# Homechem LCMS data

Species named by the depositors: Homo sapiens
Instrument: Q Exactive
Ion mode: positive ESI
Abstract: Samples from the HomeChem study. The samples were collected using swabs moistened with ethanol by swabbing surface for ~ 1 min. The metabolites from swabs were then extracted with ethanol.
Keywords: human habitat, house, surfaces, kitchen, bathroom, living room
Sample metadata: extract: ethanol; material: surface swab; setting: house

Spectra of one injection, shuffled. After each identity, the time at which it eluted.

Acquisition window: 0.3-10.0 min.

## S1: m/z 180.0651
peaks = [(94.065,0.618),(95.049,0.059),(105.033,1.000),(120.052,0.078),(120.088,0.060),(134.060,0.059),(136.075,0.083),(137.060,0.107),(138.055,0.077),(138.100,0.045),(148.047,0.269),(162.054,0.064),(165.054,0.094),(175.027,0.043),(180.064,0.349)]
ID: C9H10NO3+; most likely C9H9NO3 as [M+H]+. No structure assigned. Likely class: Benzene and substituted derivatives. RT = 2.0 min.
Peak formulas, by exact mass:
- m/z 94.065 C6H8N+ (loss of C3H2O3)
- m/z 95.049 C6H7O+ (loss of C3H3NO2)
- m/z 105.033 C7H5O+ (loss of C2H5NO2)
- m/z 134.060 C8H8NO+ (loss of CH2O2)
- m/z 136.075 C8H10NO+ (loss of CO2)
- m/z 137.060 C8H9O2+ (loss of HNCO)
- m/z 138.055 C7H8NO2+ (loss of C2H2O)
- m/z 180.064 C9H10NO3+ (precursor)
Structure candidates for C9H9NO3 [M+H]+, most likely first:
- 4-Acetamidobenzoic acid, CC(=O)Nc1ccc(C(=O)O)cc1 (38%)
- Hippuric acid, O=C(O)CNC(=O)c1ccccc1 (5%)
- other (57%)

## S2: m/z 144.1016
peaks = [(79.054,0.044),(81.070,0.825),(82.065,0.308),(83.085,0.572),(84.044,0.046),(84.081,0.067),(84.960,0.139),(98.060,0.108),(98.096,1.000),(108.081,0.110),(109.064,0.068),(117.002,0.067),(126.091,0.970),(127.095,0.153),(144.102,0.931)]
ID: Composition C7H14NO2+; not identified further. RT = 0.7 min.
Peak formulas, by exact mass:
- m/z 79.054 C6H7+ (loss of CH7NO2)
- m/z 81.070 C6H9+ (loss of CH5NO2)
- m/z 82.065 C5H8N+ (loss of C2H6O2)
- m/z 83.085 C6H11+ (loss of CH3NO2)
- m/z 84.044 C4H6NO+ (loss of C3H8O)
- m/z 84.081 C5H10N+ (loss of C2H4O2)
- m/z 98.060 C5H8NO+ (loss of C2H6O)
- m/z 98.096 C6H12N+ (loss of CH2O2)
- m/z 108.081 C7H10N+ (loss of 2 H2O)
- m/z 109.064 C7H9O+ (loss of H2O + NH3)
- m/z 126.091 C7H12NO+ (loss of H2O)
- m/z 144.102 C7H14NO2+ (precursor)

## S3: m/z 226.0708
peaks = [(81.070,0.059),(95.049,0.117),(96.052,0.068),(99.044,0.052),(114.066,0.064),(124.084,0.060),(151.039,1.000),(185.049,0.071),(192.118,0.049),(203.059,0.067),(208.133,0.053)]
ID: Composition C10H12NO5+; not identified further. Likely class: Carboxylic acids and derivatives. RT = 1.4 min.
Peak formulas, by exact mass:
- m/z 81.070 C6H9+
- m/z 95.049 C6H7O+
- m/z 99.044 C5H7O2+
- m/z 151.039 C8H7O3+ (loss of C2H5NO2)

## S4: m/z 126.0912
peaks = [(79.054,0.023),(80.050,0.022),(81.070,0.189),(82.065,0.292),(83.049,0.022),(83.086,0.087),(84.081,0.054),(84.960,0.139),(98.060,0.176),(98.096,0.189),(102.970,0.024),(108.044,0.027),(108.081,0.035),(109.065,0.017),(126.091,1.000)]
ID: Composition C7H12NO+; not identified further. Possibly formed in the source. RT = 0.8 min.
Peak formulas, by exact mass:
- m/z 79.054 C6H7+ (loss of CH5NO)
- m/z 80.050 C5H6N+ (loss of C2H6O)
- m/z 81.070 C6H9+ (loss of CH3NO)
- m/z 82.065 C5H8N+ (loss of C2H4O)
- m/z 83.049 C5H7O+ (loss of C2H5N)
- m/z 83.086 C6H11+ (loss of HNCO)
- m/z 84.081 C5H10N+ (loss of C2H2O)
- m/z 98.060 C5H8NO+ (loss of C2H4)
- m/z 98.096 C6H12N+ (loss of CO)
- m/z 108.081 C7H10N+ (loss of H2O)
- m/z 109.065 C7H9O+ (loss of NH3)
- m/z 126.091 C7H12NO+ (precursor)

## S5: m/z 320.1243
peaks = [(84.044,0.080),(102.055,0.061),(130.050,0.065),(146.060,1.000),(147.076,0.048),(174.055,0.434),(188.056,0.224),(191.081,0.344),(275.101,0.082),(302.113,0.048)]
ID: C15H18N3O5+; most likely C15H17N3O5 as [M+H]+. No structure assigned. RT = 1.3 min.
Peak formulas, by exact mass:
- m/z 84.044 C4H6NO+
- m/z 102.055 C4H8NO2+
- m/z 130.050 C5H8NO3+
- m/z 146.060 C9H8NO+
- m/z 147.076 C5H11N2O3+
- m/z 174.055 C10H8NO2+
- m/z 191.081 C10H11N2O2+
- m/z 275.101 C14H15N2O4+ (loss of CH3NO)
- m/z 302.113 C15H16N3O4+ (loss of H2O)
Structure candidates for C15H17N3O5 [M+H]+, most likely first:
- NC(=O)CCC(NC(=O)CC1C(=O)Nc2ccccc21)C(=O)O (in silico) (15%)
- other (85%)

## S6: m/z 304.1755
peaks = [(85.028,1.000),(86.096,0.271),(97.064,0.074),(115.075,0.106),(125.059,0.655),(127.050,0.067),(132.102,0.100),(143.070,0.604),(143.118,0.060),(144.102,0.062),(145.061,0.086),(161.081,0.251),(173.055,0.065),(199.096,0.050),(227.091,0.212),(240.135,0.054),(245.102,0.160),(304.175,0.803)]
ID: Fragments are those of a acylcarnitine. Mass fits CAR 7:1;O2, C14H25NO6, as [M+H]+. RT = 0.9 min.
Peak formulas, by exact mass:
- m/z 85.028 C4H5O2+
- m/z 86.096 C5H12N+
- m/z 97.064 C6H9O+
- m/z 115.075 C6H11O2+
- m/z 125.059 C7H9O2+
- m/z 132.102 C6H14NO2+
- m/z 143.070 C7H11O3+
- m/z 144.102 C7H14NO2+
- m/z 161.081 C7H13O4+
- m/z 199.096 C10H15O4+
- m/z 227.091 C11H15O5+ (loss of C3H11NO)
- m/z 245.102 C11H17O6+ (loss of C3H9N)
- m/z 304.175 C14H26NO6+ (precursor)

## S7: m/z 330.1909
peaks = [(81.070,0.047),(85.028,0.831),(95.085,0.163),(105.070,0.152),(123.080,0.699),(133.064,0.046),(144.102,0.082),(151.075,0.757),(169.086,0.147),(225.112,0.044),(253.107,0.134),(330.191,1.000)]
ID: CAR 9:2;O2, C16H27NO6, [M+H]+; acylcarnitine by its class-specific fragments. RT = 2.4 min.
Peak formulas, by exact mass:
- m/z 81.070 C6H9+
- m/z 85.028 C4H5O2+
- m/z 95.085 C7H11+
- m/z 105.070 C8H9+
- m/z 123.080 C8H11O+
- m/z 133.064 C9H9O+
- m/z 144.102 C7H14NO2+
- m/z 151.075 C9H11O2+
- m/z 169.086 C9H13O3+
- m/z 225.112 C12H17O4+
- m/z 253.107 C13H17O5+ (loss of C3H11NO)
- m/z 330.191 C16H28NO6+ (precursor)

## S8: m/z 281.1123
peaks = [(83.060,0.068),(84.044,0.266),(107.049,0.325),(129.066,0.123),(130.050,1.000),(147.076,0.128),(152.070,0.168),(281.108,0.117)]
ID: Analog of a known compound (NC(=O)CCC(NC(=O)CCc1ccccc1)C(=O)O); mass difference +1.9793, +O -CH2. Likely C13H16N2O5, observed as [M+H]+. RT = 0.6 min.
Peak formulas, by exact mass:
- m/z 83.060 C4H7N2+
- m/z 84.044 C4H6NO+
- m/z 107.049 C7H7O+
- m/z 129.066 C5H9N2O2+
- m/z 130.050 C5H8NO3+
- m/z 147.076 C5H11N2O3+
- m/z 152.070 C8H10NO2+

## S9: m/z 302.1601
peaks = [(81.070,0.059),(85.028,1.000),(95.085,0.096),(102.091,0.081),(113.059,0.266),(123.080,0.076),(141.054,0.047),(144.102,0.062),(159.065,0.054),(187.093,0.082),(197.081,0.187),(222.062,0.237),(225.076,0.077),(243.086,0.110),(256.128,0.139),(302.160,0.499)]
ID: Fragments are those of a acylcarnitine. Mass fits CAR 7:2;O2, C14H23NO6, as [M+H]+. RT = 0.7 min.
Peak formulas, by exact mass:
- m/z 81.070 C6H9+
- m/z 85.028 C4H5O2+
- m/z 95.085 C7H11+
- m/z 102.091 C5H12NO+
- m/z 113.059 C6H9O2+
- m/z 123.080 C8H11O+
- m/z 141.054 C7H9O3+
- m/z 144.102 C7H14NO2+
- m/z 159.065 C7H11O4+
- m/z 197.081 C10H13O4+
- m/z 225.076 C11H13O5+ (loss of C3H11NO)
- m/z 243.086 C11H15O6+ (loss of C3H9N)
- m/z 302.160 C14H24NO6+ (precursor)

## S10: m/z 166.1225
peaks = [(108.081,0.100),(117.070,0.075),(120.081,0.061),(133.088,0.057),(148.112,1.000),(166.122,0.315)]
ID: Composition C10H16NO+; not identified further. RT = 0.8 min.
Peak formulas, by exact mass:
- m/z 108.081 C7H10N+ (loss of C3H6O)
- m/z 117.070 C9H9+ (loss of CH7NO)
- m/z 120.081 C8H10N+ (loss of C2H6O)
- m/z 148.112 C10H14N+ (loss of H2O)
- m/z 166.122 C10H16NO+ (precursor)

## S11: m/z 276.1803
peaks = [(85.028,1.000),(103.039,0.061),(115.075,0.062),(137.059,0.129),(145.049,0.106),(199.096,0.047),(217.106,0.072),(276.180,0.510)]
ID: Level 3: CAR 6:0;O | C13H25NO5 | [M+H]+. RT = 0.8 min.
Peak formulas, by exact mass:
- m/z 85.028 C4H5O2+
- m/z 103.039 C4H7O3+
- m/z 115.075 C6H11O2+
- m/z 137.059 C8H9O2+
- m/z 145.049 C6H9O4+
- m/z 199.096 C10H15O4+ (loss of C3H11NO)
- m/z 217.106 C10H17O5+ (loss of C3H9N)
- m/z 276.180 C13H26NO5+ (precursor)

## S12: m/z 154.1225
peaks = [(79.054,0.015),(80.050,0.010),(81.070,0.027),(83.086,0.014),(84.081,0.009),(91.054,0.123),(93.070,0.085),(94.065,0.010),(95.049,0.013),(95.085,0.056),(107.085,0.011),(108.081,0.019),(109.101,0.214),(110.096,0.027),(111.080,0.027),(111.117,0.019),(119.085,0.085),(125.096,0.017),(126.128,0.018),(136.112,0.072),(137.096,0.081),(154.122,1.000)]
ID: Composition C9H16NO+; not identified further. RT = 2.6 min.
Peak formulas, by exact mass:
- m/z 79.054 C6H7+ (loss of C3H9NO)
- m/z 80.050 C5H6N+ (loss of C4H10O)
- m/z 81.070 C6H9+ (loss of C3H7NO)
- m/z 83.086 C6H11+ (loss of C3H5NO)
- m/z 84.081 C5H10N+ (loss of C4H6O)
- m/z 91.054 C7H7+ (loss of C2H9NO)
- m/z 93.070 C7H9+ (loss of C2H7NO)
- m/z 94.065 C6H8N+ (loss of C3H8O)
- m/z 95.049 C6H7O+ (loss of C3H9N)
- m/z 95.085 C7H11+ (loss of C2H5NO)
- m/z 107.085 C8H11+ (loss of CH5NO)
- m/z 108.081 C7H10N+ (loss of C2H6O)
- m/z 109.101 C8H13+ (loss of CH3NO)
- m/z 110.096 C7H12N+ (loss of C2H4O)
- m/z 111.080 C7H11O+ (loss of C2H5N)
- m/z 111.117 C8H15+ (loss of HNCO)
- m/z 119.085 C9H11+ (loss of H2O + NH3)
- m/z 126.128 C8H16N+ (loss of CO)
- m/z 136.112 C9H14N+ (loss of H2O)
- m/z 137.096 C9H13O+ (loss of NH3)
- m/z 154.122 C9H16NO+ (precursor)

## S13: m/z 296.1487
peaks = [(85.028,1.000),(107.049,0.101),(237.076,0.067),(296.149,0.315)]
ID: Composition C15H22NO5+; not identified further. Likely class: Fatty Acyls. RT = 1.0 min.
Peak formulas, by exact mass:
- m/z 85.028 C4H5O2+
- m/z 107.049 C7H7O+
- m/z 237.076 C12H13O5+ (loss of C3H9N)
- m/z 296.149 C15H22NO5+ (precursor)

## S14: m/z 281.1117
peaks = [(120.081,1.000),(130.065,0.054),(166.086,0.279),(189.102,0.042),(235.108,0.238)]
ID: C13H16N2O5, [M+H]+: Asp-Phe or an isomer (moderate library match). NC(CC(=O)O)C(O)=NC(Cc1ccccc1)C(=O)O. RT = 1.2 min.
Peak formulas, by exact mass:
- m/z 120.081 C8H10N+
- m/z 130.065 C9H8N+
- m/z 166.086 C9H12NO2+
- m/z 235.108 C12H15N2O3+ (loss of CH2O2)

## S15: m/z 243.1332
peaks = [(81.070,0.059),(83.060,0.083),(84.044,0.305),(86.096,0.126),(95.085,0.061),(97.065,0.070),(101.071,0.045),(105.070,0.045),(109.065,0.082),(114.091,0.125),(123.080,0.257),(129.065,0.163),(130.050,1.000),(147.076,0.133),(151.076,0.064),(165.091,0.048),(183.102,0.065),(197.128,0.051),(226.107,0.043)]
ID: Composition C11H19N2O4+; not identified further. Likely class: Carboxylic acids and derivatives. RT = 1.9 min.
Peak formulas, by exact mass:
- m/z 81.070 C6H9+
- m/z 83.060 C4H7N2+
- m/z 84.044 C4H6NO+
- m/z 86.096 C5H12N+
- m/z 95.085 C7H11+
- m/z 97.065 C6H9O+
- m/z 101.071 C4H9N2O+
- m/z 105.070 C8H9+
- m/z 109.065 C7H9O+
- m/z 114.091 C6H12NO+
- m/z 123.080 C8H11O+
- m/z 129.065 C5H9N2O2+
- m/z 130.050 C5H8NO3+
- m/z 147.076 C5H11N2O3+ (loss of C6H8O)
- m/z 151.076 C9H11O2+ (loss of C2H8N2O2)
- m/z 165.091 C10H13O2+ (loss of CH6N2O2)
- m/z 183.102 C10H15O3+ (loss of CH4N2O)
- m/z 197.128 C10H17N2O2+ (loss of CH2O2)
- m/z 226.107 C11H16NO4+ (loss of NH3)

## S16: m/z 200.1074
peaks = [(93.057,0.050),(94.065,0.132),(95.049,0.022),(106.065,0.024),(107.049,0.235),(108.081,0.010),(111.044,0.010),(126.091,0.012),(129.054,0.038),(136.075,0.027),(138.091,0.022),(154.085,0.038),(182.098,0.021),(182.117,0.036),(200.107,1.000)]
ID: C13H14NO+; most likely C13H13NO as [M+H]+. No structure assigned. RT = 1.1 min.
Peak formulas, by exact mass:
- m/z 93.057 C6H7N+•
- m/z 94.065 C6H8N+
- m/z 95.049 C6H7O+
- m/z 106.065 C7H8N+ (loss of C6H6O)
- m/z 107.049 C7H7O+ (loss of C6H7N)
- m/z 108.081 C7H10N+ (loss of C6H4O)
- m/z 136.075 C8H10NO+ (loss of C5H4)
- m/z 200.107 C13H14NO+ (precursor)

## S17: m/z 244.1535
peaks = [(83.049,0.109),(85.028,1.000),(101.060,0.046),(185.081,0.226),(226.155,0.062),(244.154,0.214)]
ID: CAR 5:1, C12H22NO4, [M]+ (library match). RT = 1.1 min.
Peak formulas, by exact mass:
- m/z 83.049 C5H7O+
- m/z 85.028 C4H5O2+
- m/z 101.060 C5H9O2+
- m/z 185.081 C9H13O4+ (loss of C3H9N)
- m/z 244.154 C12H22NO4+ (precursor)
